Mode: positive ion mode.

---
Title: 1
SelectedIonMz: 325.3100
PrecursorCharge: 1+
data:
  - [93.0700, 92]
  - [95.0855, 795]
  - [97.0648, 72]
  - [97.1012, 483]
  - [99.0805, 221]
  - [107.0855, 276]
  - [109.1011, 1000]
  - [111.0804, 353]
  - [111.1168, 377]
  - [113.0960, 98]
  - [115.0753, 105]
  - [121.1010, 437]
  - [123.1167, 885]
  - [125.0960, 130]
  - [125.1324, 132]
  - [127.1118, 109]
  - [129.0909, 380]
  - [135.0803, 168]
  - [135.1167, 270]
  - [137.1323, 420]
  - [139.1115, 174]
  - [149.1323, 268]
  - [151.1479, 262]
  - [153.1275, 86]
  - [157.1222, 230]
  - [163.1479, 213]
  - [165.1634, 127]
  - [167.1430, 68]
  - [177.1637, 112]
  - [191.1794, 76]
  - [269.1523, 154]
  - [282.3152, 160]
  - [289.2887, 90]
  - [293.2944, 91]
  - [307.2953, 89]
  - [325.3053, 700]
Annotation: Ion C21H41O2+, likely [M+H]+ of C21H40O2; structure open. Observed at 27.7 min.
Fragment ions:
  93.0700 C7H9+
  95.0855 C7H11+
  97.0648 C6H9O+
  97.1012 C7H13+
  99.0805 C6H11O+
  107.0855 C8H11+
  109.1011 C8H13+
  111.0804 C7H11O+
  111.1168 C8H15+
  113.0960 C7H13O+
  115.0753 C6H11O2+
  121.1010 C9H13+
  123.1167 C9H15+
  125.0960 C8H13O+
  125.1324 C9H17+
  127.1118 C8H15O+ (loss of C13H26O)
  129.0909 C7H13O2+ (loss of C14H28)
  135.1167 C10H15+ (loss of C11H26O2)
  137.1323 C10H17+ (loss of C11H24O2)
  139.1115 C9H15O+ (loss of C12H26O)
  149.1323 C11H17+ (loss of C10H24O2)
  151.1479 C11H19+ (loss of C10H22O2)
  153.1275 C10H17O+ (loss of C11H24O)
  157.1222 C9H17O2+ (loss of C12H24)
  163.1479 C12H19+ (loss of C9H22O2)
  165.1634 C12H21+ (loss of C9H20O2)
  167.1430 C11H19O+ (loss of C10H22O)
  177.1637 C13H21+ (loss of C8H20O2)
  289.2887 C21H37+ (loss of 2 H2O)

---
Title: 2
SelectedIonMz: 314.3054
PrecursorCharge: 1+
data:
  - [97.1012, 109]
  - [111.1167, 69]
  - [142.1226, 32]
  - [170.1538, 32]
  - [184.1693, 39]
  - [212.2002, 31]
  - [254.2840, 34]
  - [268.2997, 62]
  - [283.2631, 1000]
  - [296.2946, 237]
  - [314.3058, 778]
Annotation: Ion C19H40NO2+, likely [M+H]+ of C19H39NO2; structure open. Observed at 27.9 min.
Fragment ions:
  97.1012 C7H13+
  111.1167 C8H15+
  268.2997 C18H38N+ (loss of CH2O2)
  283.2631 C18H35O2+ (loss of CH5N)
  296.2946 C19H38NO+ (loss of H2O)
  314.3058 C19H40NO2+ (precursor)

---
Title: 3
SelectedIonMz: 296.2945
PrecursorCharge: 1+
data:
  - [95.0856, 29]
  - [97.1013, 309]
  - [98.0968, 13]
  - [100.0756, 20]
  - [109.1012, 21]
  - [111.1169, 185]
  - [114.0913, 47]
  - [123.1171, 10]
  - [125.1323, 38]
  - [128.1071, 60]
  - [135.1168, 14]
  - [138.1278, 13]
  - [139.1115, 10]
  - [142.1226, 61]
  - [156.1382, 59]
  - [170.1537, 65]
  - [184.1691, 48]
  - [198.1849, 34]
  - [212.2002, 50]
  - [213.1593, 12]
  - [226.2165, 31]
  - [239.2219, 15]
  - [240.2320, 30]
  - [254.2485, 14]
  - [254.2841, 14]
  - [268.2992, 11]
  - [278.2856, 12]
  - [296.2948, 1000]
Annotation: Ion formula C19H38NO+; adduct and structure open. Observed at 27.9 min.
Fragment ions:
  95.0856 C7H11+
  97.1013 C7H13+ (loss of C12H25NO)
  98.0968 C6H12N+ (loss of C13H26O)
  100.0756 C5H10NO+ (loss of C14H28)
  109.1012 C8H13+ (loss of C11H25NO)
  111.1169 C8H15+ (loss of C11H23NO)
  114.0913 C6H12NO+ (loss of C13H26)
  125.1323 C9H17+ (loss of C10H21NO)
  128.1071 C7H14NO+ (loss of C12H24)
  135.1168 C10H15+ (loss of C9H23NO)
  138.1278 C9H16N+ (loss of C10H22O)
  142.1226 C8H16NO+ (loss of C11H22)
  156.1382 C9H18NO+ (loss of C10H20)
  170.1537 C10H20NO+ (loss of C9H18)
  184.1691 C11H22NO+ (loss of C8H16)
  198.1849 C12H24NO+ (loss of C7H14)
  212.2002 C13H26NO+ (loss of C6H12)
  226.2165 C14H28NO+ (loss of C5H10)
  240.2320 C15H30NO+ (loss of C4H8)
  254.2485 C16H32NO+ (loss of C3H6)
  254.2841 C17H36N+ (loss of C2H2O)
  278.2856 C19H36N+ (loss of H2O)
  296.2948 C19H38NO+ (precursor)

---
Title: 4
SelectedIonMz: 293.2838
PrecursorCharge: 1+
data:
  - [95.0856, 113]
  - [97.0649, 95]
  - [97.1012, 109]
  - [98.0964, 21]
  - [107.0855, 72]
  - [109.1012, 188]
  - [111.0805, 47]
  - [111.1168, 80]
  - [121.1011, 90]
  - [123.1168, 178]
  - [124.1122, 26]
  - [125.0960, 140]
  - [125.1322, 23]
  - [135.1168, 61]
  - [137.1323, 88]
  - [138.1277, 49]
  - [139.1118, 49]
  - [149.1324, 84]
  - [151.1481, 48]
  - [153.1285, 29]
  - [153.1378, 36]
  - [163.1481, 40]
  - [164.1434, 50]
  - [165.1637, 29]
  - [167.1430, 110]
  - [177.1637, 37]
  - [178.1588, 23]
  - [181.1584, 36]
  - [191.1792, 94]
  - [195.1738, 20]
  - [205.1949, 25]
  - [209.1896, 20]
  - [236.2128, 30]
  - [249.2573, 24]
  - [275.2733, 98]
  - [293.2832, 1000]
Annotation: Ion formula C20H37O+; adduct and structure open. Observed at 28.4 min.
Fragment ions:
  95.0856 C7H11+ (loss of C13H26O)
  97.0649 C6H9O+ (loss of C14H28)
  97.1012 C7H13+ (loss of C13H24O)
  107.0855 C8H11+ (loss of C12H26O)
  109.1012 C8H13+ (loss of C12H24O)
  111.0805 C7H11O+ (loss of C13H26)
  111.1168 C8H15+ (loss of C12H22O)
  121.1011 C9H13+ (loss of C11H24O)
  123.1168 C9H15+ (loss of C11H22O)
  125.0960 C8H13O+ (loss of C12H24)
  125.1322 C9H17+ (loss of C11H20O)
  135.1168 C10H15+ (loss of C10H22O)
  137.1323 C10H17+ (loss of C10H20O)
  139.1118 C9H15O+ (loss of C11H22)
  149.1324 C11H17+ (loss of C9H20O)
  151.1481 C11H19+ (loss of C9H18O)
  153.1285 C10H17O+ (loss of C10H20)
  163.1481 C12H19+ (loss of C8H18O)
  165.1637 C12H21+ (loss of C8H16O)
  167.1430 C11H19O+ (loss of C9H18)
  177.1637 C13H21+ (loss of C7H16O)
  181.1584 C12H21O+ (loss of C8H16)
  191.1792 C14H23+ (loss of C6H14O)
  195.1738 C13H23O+ (loss of C7H14)
  205.1949 C15H25+ (loss of C5H12O)
  209.1896 C14H25O+ (loss of C6H12)
  249.2573 C18H33+ (loss of C2H4O)
  275.2733 C20H35+ (loss of H2O)
  293.2832 C20H37O+ (precursor)

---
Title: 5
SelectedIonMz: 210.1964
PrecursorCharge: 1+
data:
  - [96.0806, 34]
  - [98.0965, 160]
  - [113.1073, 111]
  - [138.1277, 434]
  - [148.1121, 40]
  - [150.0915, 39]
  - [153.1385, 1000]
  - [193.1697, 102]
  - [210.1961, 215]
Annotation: Ion C12H24N3+, likely [M+H]+ of C12H23N3; structure open. Observed at 28.6 min.
Fragment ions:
  98.0965 C6H12N+ (loss of C6H12N2)
  113.1073 C6H13N2+ (loss of C6H11N)
  138.1277 C9H16N+ (loss of C3H8N2)
  153.1385 C9H17N2+ (loss of C3H7N)
  193.1697 C12H21N2+ (loss of NH3)
  210.1961 C12H24N3+ (precursor)

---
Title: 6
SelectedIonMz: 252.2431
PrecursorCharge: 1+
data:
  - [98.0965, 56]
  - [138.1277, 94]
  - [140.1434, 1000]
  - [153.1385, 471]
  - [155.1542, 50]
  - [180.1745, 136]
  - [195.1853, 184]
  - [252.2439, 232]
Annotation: Ion C15H30N3+, likely [M+H]+ of C15H29N3; structure open. Observed at 28.8 min.
Fragment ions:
  98.0965 C6H12N+ (loss of C9H18N2)
  138.1277 C9H16N+ (loss of C6H14N2)
  140.1434 C9H18N+ (loss of C6H12N2)
  153.1385 C9H17N2+ (loss of C6H13N)
  155.1542 C9H19N2+ (loss of C6H11N)
  180.1745 C12H22N+ (loss of C3H8N2)
  195.1853 C12H23N2+ (loss of C3H7N)
  252.2439 C15H30N3+ (precursor)

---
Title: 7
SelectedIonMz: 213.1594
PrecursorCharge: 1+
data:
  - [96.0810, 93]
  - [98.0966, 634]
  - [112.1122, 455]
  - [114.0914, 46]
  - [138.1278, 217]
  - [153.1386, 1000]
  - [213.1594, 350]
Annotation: Ion C11H21N2O2+, likely [M+H]+ of C11H20N2O2; structure open. Observed at 28.8 min.
Fragment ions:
  96.0810 C6H10N+ (loss of C5H11NO2)
  98.0966 C6H12N+ (loss of C5H9NO2)
  112.1122 C7H14N+ (loss of C4H7NO2)
  114.0914 C6H12NO+ (loss of C5H9NO)
  138.1278 C9H16N+ (loss of C2H5NO2)
  153.1386 C9H17N2+ (loss of C2H4O2)
  213.1594 C11H21N2O2+ (precursor)

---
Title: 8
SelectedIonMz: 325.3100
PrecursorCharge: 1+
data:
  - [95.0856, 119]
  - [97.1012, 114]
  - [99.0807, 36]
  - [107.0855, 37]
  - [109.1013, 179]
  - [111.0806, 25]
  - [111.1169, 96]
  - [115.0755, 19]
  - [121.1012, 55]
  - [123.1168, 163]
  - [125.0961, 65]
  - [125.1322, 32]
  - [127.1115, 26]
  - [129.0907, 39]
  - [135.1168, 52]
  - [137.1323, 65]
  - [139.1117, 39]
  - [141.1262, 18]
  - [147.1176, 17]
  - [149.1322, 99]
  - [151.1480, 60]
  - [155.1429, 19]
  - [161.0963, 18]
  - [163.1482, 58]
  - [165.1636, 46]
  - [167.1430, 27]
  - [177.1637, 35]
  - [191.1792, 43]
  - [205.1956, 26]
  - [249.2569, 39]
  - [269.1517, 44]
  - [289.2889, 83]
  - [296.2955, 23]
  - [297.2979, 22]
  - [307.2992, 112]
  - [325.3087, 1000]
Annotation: Ion C21H41O2+, likely [M+H]+ of C21H40O2; structure open. Observed at 28.8 min.
Fragment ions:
  95.0856 C7H11+
  97.1012 C7H13+
  99.0807 C6H11O+
  107.0855 C8H11+
  109.1013 C8H13+
  111.0806 C7H11O+
  111.1169 C8H15+
  115.0755 C6H11O2+
  121.1012 C9H13+
  123.1168 C9H15+
  125.0961 C8H13O+
  125.1322 C9H17+
  127.1115 C8H15O+ (loss of C13H26O)
  129.0907 C7H13O2+ (loss of C14H28)
  135.1168 C10H15+ (loss of C11H26O2)
  137.1323 C10H17+ (loss of C11H24O2)
  139.1117 C9H15O+ (loss of C12H26O)
  147.1176 C11H15+ (loss of C10H26O2)
  149.1322 C11H17+ (loss of C10H24O2)
  151.1480 C11H19+ (loss of C10H22O2)
  155.1429 C10H19O+ (loss of C11H22O)
  163.1482 C12H19+ (loss of C9H22O2)
  165.1636 C12H21+ (loss of C9H20O2)
  167.1430 C11H19O+ (loss of C10H22O)
  177.1637 C13H21+ (loss of C8H20O2)
  249.2569 C18H33+ (loss of C3H8O2)
  289.2889 C21H37+ (loss of 2 H2O)
  307.2992 C21H39O+ (loss of H2O)
  325.3087 C21H41O2+ (precursor)

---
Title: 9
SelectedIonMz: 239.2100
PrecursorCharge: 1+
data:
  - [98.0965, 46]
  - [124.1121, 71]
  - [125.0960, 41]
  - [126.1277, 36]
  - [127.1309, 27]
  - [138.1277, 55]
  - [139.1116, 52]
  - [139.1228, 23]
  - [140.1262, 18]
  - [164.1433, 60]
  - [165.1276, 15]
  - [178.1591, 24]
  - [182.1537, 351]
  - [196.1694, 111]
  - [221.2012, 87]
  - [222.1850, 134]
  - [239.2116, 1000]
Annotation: Ion formula C14H27N2O+; adduct and structure open. Observed at 28.9 min.
Fragment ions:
  98.0965 C6H12N+ (loss of C8H15NO)
  124.1121 C8H14N+ (loss of C6H13NO)
  125.0960 C8H13O+ (loss of C6H14N2)
  126.1277 C8H16N+ (loss of C6H11NO)
  138.1277 C9H16N+ (loss of C5H11NO)
  139.1116 C9H15O+ (loss of C5H12N2)
  139.1228 C8H15N2+ (loss of C6H12O)
  164.1433 C11H18N+ (loss of C3H9NO)
  165.1276 C11H17O+ (loss of C3H10N2)
  178.1591 C12H20N+ (loss of C2H7NO)
  182.1537 C11H20NO+ (loss of C3H7N)
  196.1694 C12H22NO+ (loss of C2H5N)
  221.2012 C14H25N2+ (loss of H2O)
  222.1850 C14H24NO+ (loss of NH3)
  239.2116 C14H27N2O+ (precursor)

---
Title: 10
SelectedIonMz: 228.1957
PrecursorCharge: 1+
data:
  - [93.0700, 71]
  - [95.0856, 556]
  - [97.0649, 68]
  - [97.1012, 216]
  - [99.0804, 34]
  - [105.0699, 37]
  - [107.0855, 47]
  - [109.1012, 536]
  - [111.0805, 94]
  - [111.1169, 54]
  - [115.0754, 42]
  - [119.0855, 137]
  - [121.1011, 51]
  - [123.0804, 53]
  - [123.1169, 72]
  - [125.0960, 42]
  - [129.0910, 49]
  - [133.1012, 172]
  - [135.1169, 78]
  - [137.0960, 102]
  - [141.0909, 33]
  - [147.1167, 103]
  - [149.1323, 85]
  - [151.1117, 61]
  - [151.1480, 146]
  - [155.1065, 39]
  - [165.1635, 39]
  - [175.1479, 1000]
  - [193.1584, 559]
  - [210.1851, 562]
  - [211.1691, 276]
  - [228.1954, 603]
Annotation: Ion formula C13H26NO2+; adduct and structure open. Class: Fatty Acyls. Observed at 29.2 min.
Fragment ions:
  93.0700 C7H9+ (loss of C6H17NO2)
  95.0856 C7H11+ (loss of C6H15NO2)
  97.0649 C6H9O+ (loss of C7H17NO)
  97.1012 C7H13+ (loss of C6H13NO2)
  107.0855 C8H11+ (loss of C5H15NO2)
  109.1012 C8H13+ (loss of C5H13NO2)
  111.0805 C7H11O+ (loss of C6H15NO)
  111.1169 C8H15+ (loss of C5H11NO2)
  115.0754 C6H11O2+ (loss of C7H15N)
  119.0855 C9H11+ (loss of C4H15NO2)
  121.1011 C9H13+ (loss of C4H13NO2)
  123.0804 C8H11O+ (loss of C5H15NO)
  123.1169 C9H15+ (loss of C4H11NO2)
  125.0960 C8H13O+ (loss of C5H13NO)
  129.0910 C7H13O2+ (loss of C6H13N)
  133.1012 C10H13+ (loss of C3H13NO2)
  135.1169 C10H15+ (loss of C3H11NO2)
  147.1167 C11H15+ (loss of C2H11NO2)
  149.1323 C11H17+ (loss of C2H9NO2)
  151.1117 C10H15O+ (loss of C3H11NO)
  151.1480 C11H19+ (loss of C2H7NO2)
  175.1479 C13H19+ (loss of 2 H2O + NH3)
  193.1584 C13H21O+ (loss of H2O + NH3)
  210.1851 C13H24NO+ (loss of H2O)
  211.1691 C13H23O2+ (loss of NH3)
  228.1954 C13H26NO2+ (precursor)

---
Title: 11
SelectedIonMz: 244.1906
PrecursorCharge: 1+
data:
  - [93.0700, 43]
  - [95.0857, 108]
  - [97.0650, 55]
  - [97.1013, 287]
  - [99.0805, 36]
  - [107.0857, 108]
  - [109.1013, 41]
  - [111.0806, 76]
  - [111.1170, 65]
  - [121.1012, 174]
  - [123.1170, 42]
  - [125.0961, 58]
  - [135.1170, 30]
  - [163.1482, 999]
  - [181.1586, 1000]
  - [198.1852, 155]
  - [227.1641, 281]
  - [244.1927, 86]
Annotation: Ion formula C13H26NO3+; adduct and structure open. Observed at 29.2 min.
Fragment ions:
  93.0700 C7H9+ (loss of C6H17NO3)
  95.0857 C7H11+ (loss of C6H15NO3)
  97.0650 C6H9O+ (loss of C7H17NO2)
  97.1013 C7H13+ (loss of C6H13NO3)
  107.0857 C8H11+ (loss of C5H15NO3)
  109.1013 C8H13+ (loss of C5H13NO3)
  111.0806 C7H11O+ (loss of C6H15NO2)
  111.1170 C8H15+ (loss of C5H11NO3)
  121.1012 C9H13+ (loss of C4H13NO3)
  123.1170 C9H15+ (loss of C4H11NO3)
  125.0961 C8H13O+ (loss of C5H13NO2)
  163.1482 C12H19+ (loss of CH7NO3)
  181.1586 C12H21O+ (loss of CH5NO2)
  198.1852 C12H24NO+ (loss of CH2O2)
  227.1641 C13H23O3+ (loss of NH3)
  244.1927 C13H26NO3+ (precursor)

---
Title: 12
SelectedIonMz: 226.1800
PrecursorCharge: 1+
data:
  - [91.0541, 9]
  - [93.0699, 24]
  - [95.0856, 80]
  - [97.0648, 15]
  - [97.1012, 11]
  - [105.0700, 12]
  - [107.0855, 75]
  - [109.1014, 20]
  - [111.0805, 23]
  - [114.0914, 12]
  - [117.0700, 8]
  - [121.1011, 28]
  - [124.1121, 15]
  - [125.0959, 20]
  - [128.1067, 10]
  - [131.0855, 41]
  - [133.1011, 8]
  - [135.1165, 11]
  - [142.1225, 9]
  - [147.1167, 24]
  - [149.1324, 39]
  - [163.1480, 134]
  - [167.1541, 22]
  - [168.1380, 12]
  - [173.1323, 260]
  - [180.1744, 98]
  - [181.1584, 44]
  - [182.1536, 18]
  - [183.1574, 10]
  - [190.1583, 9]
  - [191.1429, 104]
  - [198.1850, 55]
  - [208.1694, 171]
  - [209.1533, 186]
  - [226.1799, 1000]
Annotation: Ion formula C13H24NO2+; adduct and structure open. Observed at 29.3 min.
Fragment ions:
  93.0699 C7H9+ (loss of C6H15NO2)
  95.0856 C7H11+ (loss of C6H13NO2)
  97.0648 C6H9O+ (loss of C7H15NO)
  97.1012 C7H13+ (loss of C6H11NO2)
  105.0700 C8H9+ (loss of C5H15NO2)
  107.0855 C8H11+ (loss of C5H13NO2)
  109.1014 C8H13+ (loss of C5H11NO2)
  111.0805 C7H11O+ (loss of C6H13NO)
  114.0914 C6H12NO+ (loss of C7H12O)
  121.1011 C9H13+ (loss of C4H11NO2)
  124.1121 C8H14N+ (loss of C5H10O2)
  125.0959 C8H13O+ (loss of C5H11NO)
  131.0855 C10H11+ (loss of C3H13NO2)
  135.1165 C10H15+ (loss of C3H9NO2)
  147.1167 C11H15+ (loss of C2H9NO2)
  149.1324 C11H17+ (loss of C2H7NO2)
  163.1480 C12H19+ (loss of CH5NO2)
  168.1380 C10H18NO+ (loss of C3H6O)
  173.1323 C13H17+ (loss of 2 H2O + NH3)
  180.1744 C12H22N+ (loss of CH2O2)
  181.1584 C12H21O+ (loss of CH3NO)
  182.1536 C11H20NO+ (loss of C2H4O)
  191.1429 C13H19O+ (loss of H2O + NH3)
  198.1850 C12H24NO+ (loss of CO)
  208.1694 C13H22NO+ (loss of H2O)
  209.1533 C13H21O2+ (loss of NH3)
  226.1799 C13H24NO2+ (precursor)

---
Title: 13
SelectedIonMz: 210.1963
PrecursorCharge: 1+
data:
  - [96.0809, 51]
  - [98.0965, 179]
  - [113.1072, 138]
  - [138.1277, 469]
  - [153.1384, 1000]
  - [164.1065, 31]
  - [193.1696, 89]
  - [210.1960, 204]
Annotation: Ion C12H24N3+, likely [M+H]+ of C12H23N3; structure open. Observed at 29.6 min.
Fragment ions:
  96.0809 C6H10N+ (loss of C6H14N2)
  98.0965 C6H12N+ (loss of C6H12N2)
  113.1072 C6H13N2+ (loss of C6H11N)
  138.1277 C9H16N+ (loss of C3H8N2)
  153.1384 C9H17N2+ (loss of C3H7N)
  193.1696 C12H21N2+ (loss of NH3)
  210.1960 C12H24N3+ (precursor)

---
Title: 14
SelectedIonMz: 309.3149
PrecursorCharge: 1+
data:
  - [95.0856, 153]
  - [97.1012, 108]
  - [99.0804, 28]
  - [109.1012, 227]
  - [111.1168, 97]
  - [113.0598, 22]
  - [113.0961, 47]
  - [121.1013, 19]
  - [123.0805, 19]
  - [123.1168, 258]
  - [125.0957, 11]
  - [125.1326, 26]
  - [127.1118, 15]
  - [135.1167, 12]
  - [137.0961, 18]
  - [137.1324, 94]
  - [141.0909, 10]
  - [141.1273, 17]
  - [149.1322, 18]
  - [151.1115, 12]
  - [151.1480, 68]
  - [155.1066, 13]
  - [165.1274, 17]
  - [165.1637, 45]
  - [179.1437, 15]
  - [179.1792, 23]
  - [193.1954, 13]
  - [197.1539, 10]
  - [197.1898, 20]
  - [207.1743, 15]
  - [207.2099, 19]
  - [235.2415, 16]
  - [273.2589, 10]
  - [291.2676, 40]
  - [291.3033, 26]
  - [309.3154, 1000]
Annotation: Ion formula C21H41O+; adduct and structure open. Observed at 29.7 min.
Fragment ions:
  95.0856 C7H11+
  97.1012 C7H13+
  99.0804 C6H11O+
  109.1012 C8H13+
  111.1168 C8H15+ (loss of C13H26O)
  113.0961 C7H13O+ (loss of C14H28)
  121.1013 C9H13+ (loss of C12H28O)
  123.1168 C9H15+ (loss of C12H26O)
  125.0957 C8H13O+ (loss of C13H28)
  125.1326 C9H17+ (loss of C12H24O)
  127.1118 C8H15O+ (loss of C13H26)
  135.1167 C10H15+ (loss of C11H26O)
  137.1324 C10H17+ (loss of C11H24O)
  141.1273 C9H17O+ (loss of C12H24)
  149.1322 C11H17+ (loss of C10H24O)
  151.1480 C11H19+ (loss of C10H22O)
  165.1637 C12H21+ (loss of C9H20O)
  179.1792 C13H23+ (loss of C8H18O)
  193.1954 C14H25+ (loss of C7H16O)
  197.1898 C13H25O+ (loss of C8H16)
  207.2099 C15H27+ (loss of C6H14O)
  235.2415 C17H31+ (loss of C4H10O)
  291.3033 C21H39+ (loss of H2O)
  309.3154 C21H41O+ (precursor)

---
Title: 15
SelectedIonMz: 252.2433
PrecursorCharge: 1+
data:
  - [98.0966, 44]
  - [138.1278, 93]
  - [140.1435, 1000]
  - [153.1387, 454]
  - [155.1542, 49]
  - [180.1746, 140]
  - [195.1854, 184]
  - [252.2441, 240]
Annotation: Ion C15H30N3+, likely [M+H]+ of C15H29N3; structure open. Observed at 29.9 min.
Fragment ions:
  98.0966 C6H12N+ (loss of C9H18N2)
  138.1278 C9H16N+ (loss of C6H14N2)
  140.1435 C9H18N+ (loss of C6H12N2)
  153.1387 C9H17N2+ (loss of C6H13N)
  155.1542 C9H19N2+ (loss of C6H11N)
  180.1746 C12H22N+ (loss of C3H8N2)
  195.1854 C12H23N2+ (loss of C3H7N)
  252.2441 C15H30N3+ (precursor)

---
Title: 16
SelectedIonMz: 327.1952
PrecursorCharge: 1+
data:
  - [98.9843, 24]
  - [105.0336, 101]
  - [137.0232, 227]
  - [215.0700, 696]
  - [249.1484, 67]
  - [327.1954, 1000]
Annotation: [M+H]+ of C21H26O3: Octabenzone, CCCCCCCCOc1ccc(C(=O)c2ccccc2)c(O)c1. Observed at 30.0 min.
Fragment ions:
  105.0336 C7H5O+ benzoyl
  137.0232 C7H5O3+ (loss of C14H22)
  215.0700 C13H11O3+ (*Oc1ccc(C(=O)c2ccccc2)c(O)c1)
  249.1484 C15H21O3+ (loss of C6H6)
  327.1954 C21H27O3+ (precursor)
Candidates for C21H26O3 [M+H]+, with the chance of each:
  Octabenzone, CCCCCCCCOc1ccc(C(=O)c2ccccc2)c(O)c1 0.94
  other 0.06

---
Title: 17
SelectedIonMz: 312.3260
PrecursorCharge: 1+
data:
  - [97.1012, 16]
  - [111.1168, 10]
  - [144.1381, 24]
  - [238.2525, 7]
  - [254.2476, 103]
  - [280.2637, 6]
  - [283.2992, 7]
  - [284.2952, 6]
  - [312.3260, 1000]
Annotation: Ion C20H42NO+, likely [M+H]+ of C20H41NO; structure open. Observed at 30.6 min.
Fragment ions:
  97.1012 C7H13+
  111.1168 C8H15+
  144.1381 C8H18NO+ (loss of C12H24)
  238.2525 C16H32N+ (loss of C4H10O)
  254.2476 C16H32NO+ (loss of C4H10)
  283.2992 C19H39O+ (loss of CH3N)
  284.2952 C18H38NO+ (loss of C2H4)
  312.3260 C20H42NO+ (precursor)

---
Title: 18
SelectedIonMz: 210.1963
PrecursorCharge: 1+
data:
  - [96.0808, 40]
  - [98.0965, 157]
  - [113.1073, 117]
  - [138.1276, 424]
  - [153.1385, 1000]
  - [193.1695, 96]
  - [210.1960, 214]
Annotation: Ion C12H24N3+, likely [M+H]+ of C12H23N3; structure open. Observed at 30.6 min.
Fragment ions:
  98.0965 C6H12N+ (loss of C6H12N2)
  113.1073 C6H13N2+ (loss of C6H11N)
  138.1276 C9H16N+ (loss of C3H8N2)
  153.1385 C9H17N2+ (loss of C3H7N)
  193.1695 C12H21N2+ (loss of NH3)
  210.1960 C12H24N3+ (precursor)

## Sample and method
Organism or sample type: Homo sapiens
Mass spectrometer: LTQ Orbitrap Velos
Treatment: mock infection
Method: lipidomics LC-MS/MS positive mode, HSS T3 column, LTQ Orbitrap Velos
Material: primary human airway epithelial cells
Time: 24 h
Project: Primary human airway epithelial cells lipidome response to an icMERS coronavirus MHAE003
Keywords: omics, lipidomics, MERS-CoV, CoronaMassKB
